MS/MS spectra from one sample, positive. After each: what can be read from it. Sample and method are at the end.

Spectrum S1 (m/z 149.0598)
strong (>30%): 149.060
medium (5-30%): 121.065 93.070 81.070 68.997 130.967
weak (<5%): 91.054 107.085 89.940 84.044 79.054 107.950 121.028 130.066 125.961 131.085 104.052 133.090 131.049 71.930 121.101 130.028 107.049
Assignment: The ion is C9H9O2+. Confidence 1.00. Eluted at 185 s.
Assigned peaks: 68.997 = C3HO2+; 79.054 = C6H7+; 91.054 = C7H7+; 93.070 = C7H9+; 107.049 = C7H7O+; 121.028 = C7H5O2+; 121.065 = C8H9O+; 131.049 = C9H7O+; 149.060 = precursor

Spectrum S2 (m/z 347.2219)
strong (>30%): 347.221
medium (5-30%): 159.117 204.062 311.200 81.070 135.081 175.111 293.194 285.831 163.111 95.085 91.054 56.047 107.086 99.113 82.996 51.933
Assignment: The ion is C21H31O4+. Confidence 0.97. Eluted at 186 s.
Ranked candidates: Tetrahydrocortisone, CC12CCC(O)CC1CCC1C2C(=O)CC2(C)C1CCC2(O)C(=O)CO as [M+H-H2O]+, p=30%; CC(=O)C1(O)CC(O)C2C3CC=C4CC(=O)CCC4(C)C3CCC21C as [M+H]+, p=6%; CC12CCC(O)CC1CCC1C2CCC2(C)C3CCC12OC(=O)C3=O as [M+H]+, p=5%; CC1OC(=O)C23CCC4C(CC=C5CC(O)CCC54C)C2(O)CCC13 as [M+H]+, p=4%; other, p=55%
Assigned peaks: 81.070 = C6H9+; 91.054 = C7H7+; 95.085 = C7H11+; 107.086 = C8H11+; 135.081 = C9H11O+; 159.117 = C12H15+; 163.111 = C11H15O+; 175.111 = C12H15O+; 311.200 = C21H27O2+; 347.221 = precursor

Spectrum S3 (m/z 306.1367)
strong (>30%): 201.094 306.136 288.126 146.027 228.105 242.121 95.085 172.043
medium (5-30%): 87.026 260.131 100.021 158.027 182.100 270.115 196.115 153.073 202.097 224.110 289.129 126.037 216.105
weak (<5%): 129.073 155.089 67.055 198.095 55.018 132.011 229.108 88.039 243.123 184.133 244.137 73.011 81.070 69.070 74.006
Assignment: Likely formula C13H23NO5S ([M+H]+, ion C13H24NO5S+). Class: Carboxylic acids and derivatives. Confidence 0.97. Eluted at 188 s.
Assigned peaks: 55.018 = C3H3O+; 67.055 = C5H7+; 87.026 = C4H7S+; 88.039 = C3H6NO2+; 95.085 = C7H11+; 100.021 = C4H6NS+; 126.037 = C6H8NS+; 129.073 = C7H13S+; 132.011 = C4H6NO2S+; 146.027 = C5H8NO2S+; 153.073 = C9H13S+; 155.089 = C9H15S+; 158.027 = C6H8NO2S+; 172.043 = C7H10NO2S+; 182.100 = C10H16NS+; 196.115 = C11H18NS+; 198.095 = C10H16NOS+; 201.094 = C10H17O2S+; 216.105 = C10H18NO2S+; 224.110 = C12H18NOS+; 228.105 = C11H18NO2S+; 242.121 = C12H20NO2S+; 260.131 = C12H22NO3S+; 270.115 = C13H20NO3S+; 288.126 = C13H22NO4S+; 306.136 = precursor

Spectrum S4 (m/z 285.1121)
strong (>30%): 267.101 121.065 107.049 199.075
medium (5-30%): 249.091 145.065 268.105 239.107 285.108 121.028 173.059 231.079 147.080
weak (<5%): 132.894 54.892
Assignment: Likely formula C17H16O4 ([M+H]+, ion C17H17O4+). Confidence 0.96. Eluted at 188 s.
Assigned peaks: 107.049 = C7H7O+; 121.028 = C7H5O2+; 121.065 = C8H9O+; 145.065 = C10H9O+; 147.080 = C10H11O+; 173.059 = C11H9O2+; 199.075 = C13H11O2+; 239.107 = C16H15O2+; 249.091 = C17H13O2+; 267.101 = C17H15O3+

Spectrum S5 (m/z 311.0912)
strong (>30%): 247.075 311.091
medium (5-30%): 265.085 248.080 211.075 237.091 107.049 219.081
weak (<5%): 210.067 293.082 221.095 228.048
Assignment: Likely formula C18H14O5 ([M+H]+, ion C18H15O5+). Confidence 0.97. Eluted at 191 s.
Assigned peaks: 107.049 = C7H7O+; 211.075 = C14H11O2+; 219.081 = C16H11O+; 237.091 = C16H13O2+; 247.075 = C17H11O2+; 265.085 = C17H13O3+; 311.091 = precursor

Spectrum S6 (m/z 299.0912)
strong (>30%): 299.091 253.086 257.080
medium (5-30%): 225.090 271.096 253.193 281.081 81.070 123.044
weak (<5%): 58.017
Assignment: The ion is C17H15O5+. Confidence 1.00. Eluted at 193 s.
Assigned peaks: 81.070 = C6H9+; 123.044 = C7H7O2+; 225.090 = C15H13O2+; 253.086 = C16H13O3+; 257.080 = C15H13O4+; 271.096 = C16H15O4+; 281.081 = C17H13O4+; 299.091 = precursor

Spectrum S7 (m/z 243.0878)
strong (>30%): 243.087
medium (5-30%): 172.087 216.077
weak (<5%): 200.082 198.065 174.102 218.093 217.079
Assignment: lumichrome, Cc1cc2nc3[nH]c(=O)[nH]c(=O)c3nc2cc1C; C12H10N4O2, [M+H]+. No standard was run. Class: Pteridines and derivatives. Confidence 0.95. Eluted at 193 s.
Ranked candidates for C12H10N4O2 [M+H]+: lumichrome, Cc1cc2nc3[nH]c(=O)[nH]c(=O)c3nc2cc1C, p=95%; other, p=5%
Assigned peaks: 172.087 = C10H10N3+; 198.065 = C11H8N3O+; 200.082 = C11H10N3O+; 216.077 = C11H10N3O2+; 243.087 = precursor

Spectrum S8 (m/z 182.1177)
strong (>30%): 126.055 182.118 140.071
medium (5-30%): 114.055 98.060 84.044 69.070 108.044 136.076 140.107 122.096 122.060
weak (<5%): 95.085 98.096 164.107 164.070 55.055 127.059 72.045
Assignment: The ion is C10H16NO2+. Confidence 1.00. Eluted at 193 s.
Assigned peaks: 69.070 = C5H9+; 84.044 = C4H6NO+; 95.085 = C7H11+; 98.060 = C5H8NO+; 98.096 = C6H12N+; 108.044 = C6H6NO+; 114.055 = C5H8NO2+; 122.060 = C7H8NO+; 122.096 = C8H12N+; 126.055 = C6H8NO2+; 136.076 = C8H10NO+; 140.071 = C7H10NO2+; 140.107 = C8H14NO+; 164.107 = C10H14NO+; 182.118 = precursor

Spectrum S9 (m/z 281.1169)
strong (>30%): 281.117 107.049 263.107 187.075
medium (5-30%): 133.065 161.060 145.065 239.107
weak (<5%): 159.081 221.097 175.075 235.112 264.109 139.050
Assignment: The ion is C18H17O3+. Confidence 1.00. Eluted at 194 s.
Assigned peaks: 107.049 = C7H7O+; 133.065 = C9H9O+; 145.065 = C10H9O+; 159.081 = C11H11O+; 161.060 = C10H9O2+; 187.075 = C12H11O2+; 239.107 = C16H15O2+; 263.107 = C18H15O2+; 281.117 = precursor

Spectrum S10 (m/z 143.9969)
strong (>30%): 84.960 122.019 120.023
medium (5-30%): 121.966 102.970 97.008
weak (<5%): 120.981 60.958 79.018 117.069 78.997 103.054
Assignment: Unassigned. Eluted at 201 s.

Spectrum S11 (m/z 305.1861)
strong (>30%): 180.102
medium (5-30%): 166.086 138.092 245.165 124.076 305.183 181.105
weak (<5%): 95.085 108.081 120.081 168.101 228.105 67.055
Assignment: The ion is C17H25N2O3+. Confidence 0.98. Eluted at 201 s.
Assigned peaks: 124.076 = C7H10NO+; 138.092 = C8H12NO+; 166.086 = C9H12NO2+; 180.102 = C10H14NO2+; 245.165 = C15H21N2O+; 305.183 = precursor

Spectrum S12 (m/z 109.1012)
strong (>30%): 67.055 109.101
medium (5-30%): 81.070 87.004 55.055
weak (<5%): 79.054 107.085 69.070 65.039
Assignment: The ion is C8H13+. Confidence 1.00. Eluted at 202 s.
Assigned peaks: 55.055 = C4H7+; 67.055 = C5H7+; 79.054 = C6H7+; 81.070 = C6H9+; 109.101 = precursor

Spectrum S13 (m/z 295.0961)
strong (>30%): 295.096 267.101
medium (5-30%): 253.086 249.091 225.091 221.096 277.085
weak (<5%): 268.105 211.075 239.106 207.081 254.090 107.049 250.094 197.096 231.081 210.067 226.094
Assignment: The ion is C18H15O4+. Confidence 1.00. Eluted at 203 s.
Assigned peaks: 207.081 = C15H11O+; 211.075 = C14H11O2+; 221.096 = C16H13O+; 225.091 = C15H13O2+; 239.106 = C16H15O2+; 249.091 = C17H13O2+; 253.086 = C16H13O3+; 267.101 = C17H15O3+; 277.085 = C18H13O3+; 295.096 = precursor

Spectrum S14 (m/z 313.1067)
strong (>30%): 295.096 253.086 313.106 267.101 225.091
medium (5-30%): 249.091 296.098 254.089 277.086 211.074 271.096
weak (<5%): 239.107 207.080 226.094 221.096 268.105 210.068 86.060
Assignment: Likely formula C18H16O5 ([M+H]+, ion C18H17O5+). Confidence 0.90. Eluted at 203 s.
Assigned peaks: 207.080 = C15H11O+; 221.096 = C16H13O+; 225.091 = C15H13O2+; 239.107 = C16H15O2+; 249.091 = C17H13O2+; 253.086 = C16H13O3+; 267.101 = C17H15O3+; 271.096 = C16H15O4+; 277.086 = C18H13O3+; 295.096 = C18H15O4+; 313.106 = precursor

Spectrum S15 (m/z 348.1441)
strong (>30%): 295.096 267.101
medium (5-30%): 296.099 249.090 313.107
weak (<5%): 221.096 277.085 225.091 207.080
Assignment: The ion is C18H22NO6+. Confidence 0.99. Eluted at 204 s.
Assigned peaks: 221.096 = C16H13O+; 249.090 = C17H13O2+; 267.101 = C17H15O3+; 295.096 = C18H15O4+; 313.107 = C18H17O5+

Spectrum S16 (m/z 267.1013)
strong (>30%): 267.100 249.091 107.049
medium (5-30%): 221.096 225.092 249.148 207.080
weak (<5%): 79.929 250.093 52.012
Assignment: The ion is C17H15O3+. Confidence 1.00. Eluted at 205 s.
Assigned peaks: 107.049 = C7H7O+; 207.080 = C15H11O+; 221.096 = C16H13O+; 225.092 = C15H13O2+; 249.091 = C17H13O2+; 267.100 = precursor

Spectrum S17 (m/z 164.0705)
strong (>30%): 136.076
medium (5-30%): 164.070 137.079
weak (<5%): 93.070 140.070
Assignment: The ion is C9H10NO2+. Confidence 0.99. Eluted at 206 s.
Assigned peaks: 136.076 = C8H10NO+; 164.070 = precursor

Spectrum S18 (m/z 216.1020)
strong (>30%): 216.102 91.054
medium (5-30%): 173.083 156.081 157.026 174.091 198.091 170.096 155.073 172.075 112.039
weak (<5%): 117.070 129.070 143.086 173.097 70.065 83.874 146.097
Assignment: The ion is C13H14NO2+. Confidence 0.99. Eluted at 209 s.
Assigned peaks: 70.065 = C4H8N+; 91.054 = C7H7+; 112.039 = C5H6NO2+; 117.070 = C9H9+; 129.070 = C10H9+; 143.086 = C11H11+; 156.081 = C11H10N+; 170.096 = C12H12N+; 172.075 = C11H10NO+; 173.083 = C11H11NO+•; 173.097 = C12H13O+; 174.091 = C11H12NO+; 198.091 = C13H12NO+; 216.102 = precursor

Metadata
Organism: Rattus
MS platform: Q Exactive
Preparation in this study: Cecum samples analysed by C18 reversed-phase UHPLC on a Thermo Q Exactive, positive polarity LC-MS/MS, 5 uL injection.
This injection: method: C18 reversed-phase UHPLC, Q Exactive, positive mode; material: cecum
Title: SEED - Rat Cecum
Accession: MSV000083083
